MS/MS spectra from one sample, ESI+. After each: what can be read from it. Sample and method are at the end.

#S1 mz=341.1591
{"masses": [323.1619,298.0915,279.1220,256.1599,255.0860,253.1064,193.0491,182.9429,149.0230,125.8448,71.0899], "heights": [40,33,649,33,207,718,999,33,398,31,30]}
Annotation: Ion C17H25O7+, likely [M+H]+ of C17H24O7; structure open. Class: Benzene and substituted derivatives. Retention time: 10.9 min.
Annotated peaks: 149.0230 C8H5O3+ (C9H20O4 lost); 193.0491 C10H9O4+ (C7H16O3 lost); 253.1064 C13H17O5+ (C4H8O2 lost); 255.0860 C12H15O6+ (C5H10O lost); 279.1220 C15H19O5+ (C2H6O2 lost)

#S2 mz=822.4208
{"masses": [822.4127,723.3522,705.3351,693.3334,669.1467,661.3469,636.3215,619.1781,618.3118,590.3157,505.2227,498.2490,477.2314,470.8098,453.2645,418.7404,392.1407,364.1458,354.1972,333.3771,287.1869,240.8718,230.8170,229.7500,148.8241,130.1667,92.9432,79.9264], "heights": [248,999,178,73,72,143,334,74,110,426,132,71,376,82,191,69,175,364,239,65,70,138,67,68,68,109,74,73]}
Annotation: Not annotated. Retention time: 10.9 min.

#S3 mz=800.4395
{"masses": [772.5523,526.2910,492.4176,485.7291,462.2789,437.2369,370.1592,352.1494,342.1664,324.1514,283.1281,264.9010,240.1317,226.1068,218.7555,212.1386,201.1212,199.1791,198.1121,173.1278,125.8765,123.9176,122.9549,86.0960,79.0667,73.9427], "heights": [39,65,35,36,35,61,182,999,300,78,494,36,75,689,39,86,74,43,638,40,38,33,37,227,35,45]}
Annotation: No annotation. Retention time: 10.9 min.

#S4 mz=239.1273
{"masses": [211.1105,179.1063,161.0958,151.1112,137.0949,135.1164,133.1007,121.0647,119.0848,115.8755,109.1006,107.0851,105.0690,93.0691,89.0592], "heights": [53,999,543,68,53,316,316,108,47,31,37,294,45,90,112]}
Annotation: Ion C13H19O4+, likely [M+H]+ of C13H18O4; structure open. Retention time: 11.0 min.
Annotated peaks: 89.0592 C4H9O2+ (C9H10O2 lost); 93.0691 C7H9+ (C6H10O4 lost); 105.0690 C8H9+ (C5H10O4 lost); 107.0851 C8H11+ (C5H8O4 lost); 119.0848 C9H11+ (C4H8O4 lost); 121.0647 C8H9O+ (C5H10O3 lost); 133.1007 C10H13+ (C3H6O4 lost); 135.1164 C10H15+ (C3H4O4 lost); 137.0949 C9H13O+ (C4H6O3 lost); 151.1112 C10H15O+ (C3H4O3 lost); 161.0958 C11H13O+ (C2H6O3 lost); 179.1063 C11H15O2+ (C2H4O2 lost)
Chance of each structure for C13H18O4 [M+H]+: CC(=O)OC1CC(C)(C)C2=CC(=O)OC2(C)C1 (in silico), p=0.17; CC(=O)OC1CCC2(C)OC(=O)C=C2C1(C)C, p=0.08; other, p=0.75

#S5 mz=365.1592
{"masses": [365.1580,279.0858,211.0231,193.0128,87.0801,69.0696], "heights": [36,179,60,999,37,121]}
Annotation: Best ion formula, uncertain: C19H25O7+. Retention time: 11.0 min.
Annotated peaks: 69.0696 C5H9+; 193.0128 C9H5O5+ (C10H20O2 lost); 211.0231 C9H7O6+ (C10H18O lost); 279.0858 C14H15O6+ (C5H10O lost); 365.1580 C19H25O7+ precursor

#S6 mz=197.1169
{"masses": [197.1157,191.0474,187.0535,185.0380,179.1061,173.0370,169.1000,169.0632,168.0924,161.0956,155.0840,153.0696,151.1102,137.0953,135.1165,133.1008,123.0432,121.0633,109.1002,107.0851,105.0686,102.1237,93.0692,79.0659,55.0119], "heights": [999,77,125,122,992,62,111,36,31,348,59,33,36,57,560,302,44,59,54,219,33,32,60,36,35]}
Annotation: Formula C11H16O3, ion [M+H]+. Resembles Loliolide (CC1(C)CC(O)CC2(C)OC(=O)C=C12) but not peak for peak; possibly an isomer. Retention time: 11.1 min.
Annotated peaks: 93.0692 C7H9+ (C4H8O3 lost); 105.0686 C8H9+ (C3H8O3 lost); 107.0851 C8H11+ (C3H6O3 lost); 109.1002 C8H13+ (C3H4O3 lost); 123.0432 C7H7O2+ (C4H10O lost); 133.1008 C10H13+ (CH2O2 + H2O lost); 135.1165 C10H15+ (CH2O3 lost); 137.0953 C9H13O+ (C2H4O2 lost); 161.0956 C11H13O+ (2 H2O lost); 179.1061 C11H15O2+ (H2O lost); 197.1157 C11H17O3+ precursor

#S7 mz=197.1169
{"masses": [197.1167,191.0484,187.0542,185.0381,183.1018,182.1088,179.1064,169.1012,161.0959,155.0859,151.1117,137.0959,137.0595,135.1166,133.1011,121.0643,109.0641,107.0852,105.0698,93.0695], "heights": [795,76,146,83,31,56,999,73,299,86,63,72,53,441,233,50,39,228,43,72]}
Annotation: C11H16O3, [M+H]+: Loliolide or an isomer (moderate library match). CC1(C)CC(O)CC2(C)OC(=O)C=C12. Retention time: 11.1 min.
Annotated peaks: 93.0695 C7H9+ (C4H8O3 lost); 105.0698 C8H9+ (C3H8O3 lost); 107.0852 C8H11+ (C3H6O3 lost); 109.0641 C7H9O+ (C4H8O2 lost); 121.0643 C8H9O+ (C3H8O2 lost); 133.1011 C10H13+ (CH2O2 + H2O lost); 135.1166 C10H15+ (CH2O3 lost); 137.0595 C8H9O2+ (C3H8O lost); 137.0959 C9H13O+ (C2H4O2 lost); 151.1117 C10H15O+ (CH2O2 lost); 161.0959 C11H13O+ (2 H2O lost); 179.1064 C11H15O2+ (H2O lost); 197.1167 C11H17O3+ precursor

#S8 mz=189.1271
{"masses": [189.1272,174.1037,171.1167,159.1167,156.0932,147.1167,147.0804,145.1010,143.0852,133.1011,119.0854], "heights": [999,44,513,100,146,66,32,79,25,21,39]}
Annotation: Composition C13H17O+; not identified further. Retention time: 11.1 min.
Annotated peaks: 119.0854 C9H11+ (C4H6O lost); 133.1011 C10H13+ (C3H4O lost); 143.0852 C11H11+ (C2H6O lost); 145.1010 C11H13+ (C2H4O lost); 147.0804 C10H11O+ (C3H6 lost); 147.1167 C11H15+ (C2H2O lost); 156.0932 C12H12+•; 159.1167 C12H15+ (CH2O lost); 171.1167 C13H15+ (H2O lost); 189.1272 C13H17O+ precursor

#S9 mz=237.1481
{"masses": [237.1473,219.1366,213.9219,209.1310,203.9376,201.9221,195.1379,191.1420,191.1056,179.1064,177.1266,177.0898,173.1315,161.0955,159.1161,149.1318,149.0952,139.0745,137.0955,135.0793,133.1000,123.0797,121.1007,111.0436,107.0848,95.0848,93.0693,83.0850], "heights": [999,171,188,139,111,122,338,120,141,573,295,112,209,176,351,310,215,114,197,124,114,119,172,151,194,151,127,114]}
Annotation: Composition C14H21O3+; not identified further. Retention time: 11.2 min.
Annotated peaks: 83.0850 C6H11+ (C8H10O3 lost); 93.0693 C7H9+ (C7H12O3 lost); 95.0848 C7H11+ (C7H10O3 lost); 107.0848 C8H11+ (C6H10O3 lost); 111.0436 C6H7O2+ (C8H14O lost); 121.1007 C9H13+ (C5H8O3 lost); 123.0797 C8H11O+ (C6H10O2 lost); 133.1000 C10H13+ (C4H8O3 lost); 135.0793 C9H11O+ (C5H10O2 lost); 137.0955 C9H13O+ (C5H8O2 lost); 139.0745 C8H11O2+ (C6H10O lost); 149.0952 C10H13O+ (C4H8O2 lost); 149.1318 C11H17+ (C3H4O3 lost); 159.1161 C12H15+ (C2H6O3 lost); 161.0955 C11H13O+ (C3H8O2 lost); 173.1315 C13H17+ (CH2O2 + H2O lost); 177.0898 C11H13O2+ (C3H8O lost); 177.1266 C12H17O+ (C2H4O2 lost); 179.1064 C11H15O2+ (C3H6O lost); 191.1056 C12H15O2+ (C2H6O lost); 191.1420 C13H19O+ (CH2O2 lost); 195.1379 C12H19O2+ (C2H2O lost); 219.1366 C14H19O2+ (H2O lost); 237.1473 C14H21O3+ precursor

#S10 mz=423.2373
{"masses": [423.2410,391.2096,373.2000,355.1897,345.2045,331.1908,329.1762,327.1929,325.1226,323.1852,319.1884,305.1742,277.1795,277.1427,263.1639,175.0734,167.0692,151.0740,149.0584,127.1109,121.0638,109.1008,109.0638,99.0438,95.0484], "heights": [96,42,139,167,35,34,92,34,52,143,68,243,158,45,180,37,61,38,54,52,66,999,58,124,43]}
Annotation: Composition C23H35O7+; not identified further. Retention time: 11.2 min.
Annotated peaks: 95.0484 C6H7O+; 99.0438 C5H7O2+; 109.0638 C7H9O+; 109.1008 C8H13+; 121.0638 C8H9O+; 127.1109 C8H15O+; 149.0584 C9H9O2+; 167.0692 C9H11O3+; 263.1639 C16H23O3+ (C7H12O4 lost); 277.1427 C16H21O4+ (C7H14O3 lost); 277.1795 C17H25O3+ (C6H10O4 lost); 305.1742 C18H25O4+ (C5H10O3 lost); 319.1884 C19H27O4+ (C4H8O3 lost); 323.1852 C18H27O5+ (C5H8O2 lost); 355.1897 C22H27O4+ (CH8O3 lost); 373.2000 C22H29O5+ (CH6O2 lost); 391.2096 C22H31O6+ (CH4O lost); 423.2410 C23H35O7+ precursor

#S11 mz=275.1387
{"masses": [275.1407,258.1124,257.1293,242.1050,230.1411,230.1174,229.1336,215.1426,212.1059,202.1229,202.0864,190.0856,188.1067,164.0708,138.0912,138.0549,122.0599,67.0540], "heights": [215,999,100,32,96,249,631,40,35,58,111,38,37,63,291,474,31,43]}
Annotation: Composition C15H19N2O3+; not identified further. Retention time: 11.3 min.
Annotated peaks: 67.0540 C5H7+; 138.0549 C7H8NO2+ (C8H11NO lost); 138.0912 C8H12NO+ (C7H7NO2 lost); 164.0708 C9H10NO2+ (C6H9NO lost); 202.0864 C12H12NO2+ (C3H7NO lost); 202.1229 C13H16NO+ (C2H3NO2 lost); 229.1336 C14H17N2O+ (CH2O2 lost); 230.1174 C14H16NO2+ (CH3NO lost); 258.1124 C15H16NO3+ (NH3 lost); 275.1407 C15H19N2O3+ precursor

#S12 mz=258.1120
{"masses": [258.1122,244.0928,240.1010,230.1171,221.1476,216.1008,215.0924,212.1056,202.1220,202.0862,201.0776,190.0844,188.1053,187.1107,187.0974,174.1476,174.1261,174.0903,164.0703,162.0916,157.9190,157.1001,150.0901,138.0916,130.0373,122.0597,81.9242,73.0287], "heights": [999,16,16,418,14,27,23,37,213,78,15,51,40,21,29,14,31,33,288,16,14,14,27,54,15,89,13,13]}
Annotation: Composition C15H16NO3+; not identified further. Retention time: 11.3 min.
Annotated peaks: 122.0597 C7H8NO+ (C8H8O2 lost); 138.0916 C8H12NO+ (C7H4O2 lost); 150.0901 C9H12NO+ (C6H4O2 lost); 164.0703 C9H10NO2+ (C6H6O lost); 174.0903 C11H12NO+ (C4H4O2 lost); 187.1107 C13H15O+ (C2HNO2 lost); 202.0862 C12H12NO2+ (C3H4O lost); 202.1220 C13H16NO+ (C2O2 lost); 212.1056 C14H14NO+ (CH2O2 lost); 216.1008 C13H14NO2+ (C2H2O lost); 230.1171 C14H16NO2+ (CO lost); 258.1122 C15H16NO3+ precursor

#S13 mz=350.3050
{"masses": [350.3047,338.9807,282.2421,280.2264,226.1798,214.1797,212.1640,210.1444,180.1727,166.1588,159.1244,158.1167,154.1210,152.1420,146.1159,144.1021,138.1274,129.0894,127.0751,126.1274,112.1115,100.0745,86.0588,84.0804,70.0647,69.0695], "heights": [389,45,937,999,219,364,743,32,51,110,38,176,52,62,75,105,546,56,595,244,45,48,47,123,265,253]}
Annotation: Composition C22H40NO2+; not identified further. Retention time: 11.4 min.
Annotated peaks: 69.0695 C5H9+; 70.0647 C4H8N+; 84.0804 C5H10N+; 86.0588 C4H8NO+; 100.0745 C5H10NO+; 112.1115 C7H14N+; 126.1274 C8H16N+; 127.0751 C7H11O2+; 138.1274 C9H16N+; 144.1021 C7H14NO2+; 152.1420 C10H18N+ (C12H22O2 lost); 158.1167 C8H16NO2+ (C14H24 lost); 166.1588 C11H20N+ (C11H20O2 lost); 212.1640 C12H22NO2+ (C10H18 lost); 214.1797 C12H24NO2+ (C10H16 lost); 226.1798 C13H24NO2+ (C9H16 lost); 280.2264 C17H30NO2+ (C5H10 lost); 282.2421 C17H32NO2+ (C5H8 lost); 350.3047 C22H40NO2+ precursor

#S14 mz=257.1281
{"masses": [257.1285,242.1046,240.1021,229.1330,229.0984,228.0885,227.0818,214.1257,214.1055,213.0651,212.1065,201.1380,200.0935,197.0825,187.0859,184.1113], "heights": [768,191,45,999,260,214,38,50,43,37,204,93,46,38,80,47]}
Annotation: Composition C15H17N2O2+; not identified further. Retention time: 11.5 min.
Annotated peaks: 184.1113 C13H14N+ (C2H3NO2 lost); 187.0859 C11H11N2O+ (C4H6O lost); 201.1380 C13H17N2+ (C2O2 lost); 212.1065 C14H14NO+ (CH3NO lost); 228.0885 C13H12N2O2+•; 229.1330 C14H17N2O+ (CO lost); 240.1021 C15H14NO2+ (NH3 lost); 242.1046 C14H14N2O2+•; 257.1285 C15H17N2O2+ precursor

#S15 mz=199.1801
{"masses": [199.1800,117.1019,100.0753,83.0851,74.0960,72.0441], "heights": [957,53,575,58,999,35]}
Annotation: Ion C11H23N2O+, likely [M+H]+ of C11H22N2O; structure open. Class: Organic carbonic acids and derivatives. Retention time: 11.6 min.
Annotated peaks: 74.0960 C4H12N+ (C7H11NO lost); 83.0851 C6H11+ (C5H12N2O lost); 100.0753 C5H10NO+ (C6H13N lost); 117.1019 C5H13N2O+ (C6H10 lost); 199.1800 C11H23N2O+ precursor
Chance of each structure for C11H22N2O [M+H]+: 3-cyclohexyl-1,1-diethylurea, CCN(CC)C(=O)NC1CCCCC1, p=0.20; other, p=0.80

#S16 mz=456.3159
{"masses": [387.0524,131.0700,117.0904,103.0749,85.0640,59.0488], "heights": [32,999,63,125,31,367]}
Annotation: Ion C21H46NO9+, likely [M+NH4]+ of C21H42O9; structure open. Retention time: 11.7 min.
Annotated peaks: 59.0488 C3H7O+; 103.0749 C5H11O2+; 117.0904 C6H13O2+; 131.0700 C6H11O3+
Chance of each structure for C21H42O9 [M+NH4]+: CC(O)COC(C)COC(C)COC(C)COC(C)COC(C)COC(C)C(=O)O (in silico), p=0.15; CC(O)COC(C)COC(C)COC(C)COC(C)COC(C)COCCC(=O)O, p=0.05; other, p=0.80

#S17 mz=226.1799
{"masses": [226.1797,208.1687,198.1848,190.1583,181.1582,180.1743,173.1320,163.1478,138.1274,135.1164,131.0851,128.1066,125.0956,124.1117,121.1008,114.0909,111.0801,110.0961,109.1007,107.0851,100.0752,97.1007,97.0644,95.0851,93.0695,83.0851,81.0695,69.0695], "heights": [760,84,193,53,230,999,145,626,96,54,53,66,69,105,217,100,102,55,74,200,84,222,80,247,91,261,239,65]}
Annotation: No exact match. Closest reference: Brassylic acid, O=C(O)CCCCCCCCCCCC(=O)O ([M+H-H2O]+ 227.1642), shifted by -0.9840 (+HN -O). (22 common, 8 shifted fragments) That gives C13H24NO2+. The link is tentative. Retention time: 11.8 min.
Annotated peaks: 81.0695 C6H9+ (C7H15NO2 lost); 83.0851 C6H11+ (C7H13NO2 lost); 93.0695 C7H9+ (C6H15NO2 lost); 95.0851 C7H11+ (C6H13NO2 lost); 97.0644 C6H9O+ (C7H15NO lost); 97.1007 C7H13+ (C6H11NO2 lost); 100.0752 C5H10NO+ (C8H14O lost); 107.0851 C8H11+ (C5H13NO2 lost); 109.1007 C8H13+ (C5H11NO2 lost); 110.0961 C7H12N+ (C6H12O2 lost); 111.0801 C7H11O+ (C6H13NO lost); 114.0909 C6H12NO+ (C7H12O lost); 121.1008 C9H13+ (C4H11NO2 lost); 124.1117 C8H14N+ (C5H10O2 lost); 125.0956 C8H13O+ (C5H11NO lost); 128.1066 C7H14NO+ (C6H10O lost); 131.0851 C10H11+ (C3H13NO2 lost); 135.1164 C10H15+ (C3H9NO2 lost); 138.1274 C9H16N+ (C4H8O2 lost); 163.1478 C12H19+ (CH5NO2 lost); 173.1320 C13H17+ (2 H2O + NH3 lost); 180.1743 C12H22N+ (CH2O2 lost); 181.1582 C12H21O+ (CH3NO lost); 190.1583 C13H20N+ (2 H2O lost); 208.1687 C13H22NO+ (H2O lost); 226.1797 C13H24NO2+ precursor

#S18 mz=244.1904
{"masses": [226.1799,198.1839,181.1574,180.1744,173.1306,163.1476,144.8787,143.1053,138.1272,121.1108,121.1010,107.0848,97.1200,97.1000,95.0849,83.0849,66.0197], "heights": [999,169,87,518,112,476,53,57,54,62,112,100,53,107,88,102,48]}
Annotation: Ion C13H26NO3+, likely [M+H]+ of C13H25NO3; structure open. Class: Fatty Acyls. Retention time: 11.8 min.
Annotated peaks: 83.0849 C6H11+ (C7H15NO3 lost); 95.0849 C7H11+ (C6H15NO3 lost); 97.1000 C7H13+ (C6H13NO3 lost); 107.0848 C8H11+ (C5H15NO3 lost); 121.1010 C9H13+ (C4H13NO3 lost); 138.1272 C9H16N+ (C4H10O3 lost); 143.1053 C8H15O2+ (C5H11NO lost); 163.1476 C12H19+ (CH7NO3 lost); 180.1744 C12H22N+ (CH2O2 + H2O lost); 181.1574 C12H21O+ (CH5NO2 lost); 198.1839 C12H24NO+ (CH2O2 lost); 226.1799 C13H24NO2+ (H2O lost)
Chance of each structure for C13H25NO3 [M+H]+: 13-amino-13-oxotridecanoic acid, NC(=O)CCCCCCCCCCCC(=O)O (in silico), p=0.21; other, p=0.79

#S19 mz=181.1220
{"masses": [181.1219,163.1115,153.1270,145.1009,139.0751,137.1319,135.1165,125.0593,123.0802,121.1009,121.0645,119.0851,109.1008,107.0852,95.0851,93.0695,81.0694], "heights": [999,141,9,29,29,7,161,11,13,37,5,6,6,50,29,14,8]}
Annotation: [M+H]+, C11H16O2, C1CCC(C)(C)C2=CC(=O)OC12C, Dihydroactinidiolide [level 2]. Retention time: 11.9 min.
Annotated peaks: 81.0694 C6H9+ (C5H8O2 lost); 93.0695 C7H9+ (C4H8O2 lost); 95.0851 C7H11+ (C4H6O2 lost); 107.0852 C8H11+ (C3H6O2 lost); 109.1008 C8H13+ (C3H4O2 lost); 119.0851 C9H11+ (C2H6O2 lost); 121.1009 C9H13+ (C2H4O2 lost); 123.0802 C8H11O+ (C3H6O lost); 125.0593 C7H9O2+ (C4H8 lost); 135.1165 C10H15+ (CH2O2 lost); 137.1319 C10H17+ (CO2 lost); 139.0751 C8H11O2+ (C3H6 lost); 145.1009 C11H13+ (2 H2O lost); 153.1270 C10H17O+ (CO lost); 163.1115 C11H15O+ (H2O lost); 181.1219 C11H17O2+ precursor

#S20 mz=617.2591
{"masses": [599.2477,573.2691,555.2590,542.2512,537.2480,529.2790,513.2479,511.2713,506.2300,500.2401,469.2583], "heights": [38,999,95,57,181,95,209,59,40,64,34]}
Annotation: Ion C33H37N4O8+, likely [M+H]+ of C33H36N4O8; structure open. Class: Tetrapyrroles and derivatives. Retention time: 11.9 min.
Annotated peaks: 529.2790 C31H37N4O4+ (C2O4 lost); 555.2590 C32H35N4O5+ (CH2O3 lost); 573.2691 C32H37N4O6+ (CO2 lost)

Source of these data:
Source given for the study: environmental samples
Mass spectrometer: Q Exactive
Preparation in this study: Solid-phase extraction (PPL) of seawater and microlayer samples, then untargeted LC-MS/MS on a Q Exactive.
Extract: solid-phase extraction (PPL)
Material: sea surface microlayer
Setting: seaspray mesocosm
Data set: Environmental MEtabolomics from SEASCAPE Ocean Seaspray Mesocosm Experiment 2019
